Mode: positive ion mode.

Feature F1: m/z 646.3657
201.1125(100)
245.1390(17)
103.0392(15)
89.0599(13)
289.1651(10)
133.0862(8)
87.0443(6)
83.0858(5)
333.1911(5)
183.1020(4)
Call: C28H56NO15+; most likely C28H52O15 as [M+NH4]+. No structure assigned. Retention 385 s.
Structure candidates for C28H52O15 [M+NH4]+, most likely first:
O=C(O)CCCCCCC(=O)OCCOCCOCCOCCOCCOCCOCCOCCOCCOCC(=O)O (in silico), p=0.17
something else, p=0.83
Peak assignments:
83.0858 = C6H11+
87.0443 = C4H7O2+
89.0599 = C4H9O2+
103.0392 = C4H7O3+
133.0862 = C6H13O3+
183.1020 = C10H15O3+
201.1125 = C10H17O4+
245.1390 = C12H21O5+
289.1651 = C14H25O6+
333.1911 = C16H29O7+

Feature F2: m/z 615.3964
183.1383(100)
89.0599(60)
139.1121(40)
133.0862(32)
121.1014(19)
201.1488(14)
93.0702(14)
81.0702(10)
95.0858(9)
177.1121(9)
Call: Ion formula C29H59O13+; adduct and structure open. Retention 429 s.
Peak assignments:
81.0702 = C6H9+
89.0599 = C4H9O2+
93.0702 = C7H9+
95.0858 = C7H11+
121.1014 = C9H13+
133.0862 = C6H13O3+
139.1121 = C9H15O+
177.1121 = C8H17O4+
183.1383 = C11H19O2+
201.1488 = C11H21O3+

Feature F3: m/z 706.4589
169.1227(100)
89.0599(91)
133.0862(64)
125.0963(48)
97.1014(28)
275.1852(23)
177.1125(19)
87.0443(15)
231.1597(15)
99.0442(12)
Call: C32H68NO15+; most likely C32H64O15 as [M+NH4]+. No structure assigned. Retention 405 s.
Peak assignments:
87.0443 = C4H7O2+
89.0599 = C4H9O2+
97.1014 = C7H13+
99.0442 = C5H7O2+
125.0963 = C8H13O+
133.0862 = C6H13O3+
169.1227 = C10H17O2+
177.1125 = C8H17O4+
231.1597 = C12H23O4+
275.1852 = C14H27O5+

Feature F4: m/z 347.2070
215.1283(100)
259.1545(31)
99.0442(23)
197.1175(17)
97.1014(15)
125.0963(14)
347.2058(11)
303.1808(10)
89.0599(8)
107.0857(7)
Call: Ion formula C17H31O7+; adduct and structure open. Retention 373 s.
Peak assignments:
89.0599 = C4H9O2+
97.1014 = C7H13+
99.0442 = C5H7O2+
107.0857 = C8H11+
125.0963 = C8H13O+
197.1175 = C11H17O3+
215.1283 = C11H19O4+
259.1545 = C13H23O5+ (C4H8O2 lost)
303.1808 = C15H27O6+ (C2H4O lost)
347.2058 = C17H31O7+ precursor

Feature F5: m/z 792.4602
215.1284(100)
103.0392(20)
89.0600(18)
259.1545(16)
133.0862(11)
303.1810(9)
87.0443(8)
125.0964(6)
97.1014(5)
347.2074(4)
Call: C35H70NO18+; most likely C35H66O18 as [M+NH4]+. No structure assigned. Retention 428 s.
Structure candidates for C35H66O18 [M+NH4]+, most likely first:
O=C(O)CCCCCCCC(=O)OCCOCCOCCOCCOCCOCCOCCOCCOCCOCCOCCOCCOCC(=O)O (in silico), p=0.15
something else, p=0.85
Peak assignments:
87.0443 = C4H7O2+
89.0600 = C4H9O2+
97.1014 = C7H13+
103.0392 = C4H7O3+
125.0964 = C8H13O+
133.0862 = C6H13O3+
215.1284 = C11H19O4+
259.1545 = C13H23O5+
303.1810 = C15H27O6+

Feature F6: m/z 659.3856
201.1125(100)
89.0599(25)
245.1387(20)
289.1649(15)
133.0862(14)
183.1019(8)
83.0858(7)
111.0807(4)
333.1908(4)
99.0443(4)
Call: Ion formula C30H59O15+; adduct and structure open. Retention 384 s.
Peak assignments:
83.0858 = C6H11+
89.0599 = C4H9O2+
99.0443 = C5H7O2+
111.0807 = C7H11O+
133.0862 = C6H13O3+
183.1019 = C10H15O3+
201.1125 = C10H17O4+
245.1387 = C12H21O5+
289.1649 = C14H25O6+
333.1908 = C16H29O7+

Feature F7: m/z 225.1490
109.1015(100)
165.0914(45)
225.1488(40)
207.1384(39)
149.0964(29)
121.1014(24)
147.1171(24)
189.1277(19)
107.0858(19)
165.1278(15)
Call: Level 3: related to the [M+H]+ ion of 7-methylidene-10-oxo-4-propan-2-ylundec-5-enoic acid, C=C(C=CC(CCC(=O)O)C(C)C)CCC(C)=O, with -C2H4 (-28.0313 Da). Formula C13H20O3, [M+H]+. The formula is firmer than the structure. Retention 426 s.
Peak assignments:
107.0858 = C8H11+
109.1015 = C8H13+
121.1014 = C9H13+
147.1171 = C11H15+ (C2H6O3 lost)
149.0964 = C10H13O+ (C3H8O2 lost)
165.0914 = C10H13O2+ (C3H8O lost)
165.1278 = C11H17O+ (C2H4O2 lost)
189.1277 = C13H17O+ (2 H2O lost)
207.1384 = C13H19O2+ (H2O lost)
225.1488 = C13H21O3+ precursor

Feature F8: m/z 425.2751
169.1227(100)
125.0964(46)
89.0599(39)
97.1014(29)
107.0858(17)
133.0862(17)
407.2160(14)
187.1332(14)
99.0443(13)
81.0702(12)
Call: C20H41O9+; most likely C20H40O9 as [M+H]+. No structure assigned. Likely class: Fatty Acyls. Retention 372 s.
Peak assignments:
81.0702 = C6H9+
89.0599 = C4H9O2+
97.1014 = C7H13+
99.0443 = C5H7O2+
107.0858 = C8H11+
125.0964 = C8H13O+
133.0862 = C6H13O3+
169.1227 = C10H17O2+
187.1332 = C10H19O3+

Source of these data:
Source given for the study: environmental samples
Mass spectrometer: Q Exactive
Material: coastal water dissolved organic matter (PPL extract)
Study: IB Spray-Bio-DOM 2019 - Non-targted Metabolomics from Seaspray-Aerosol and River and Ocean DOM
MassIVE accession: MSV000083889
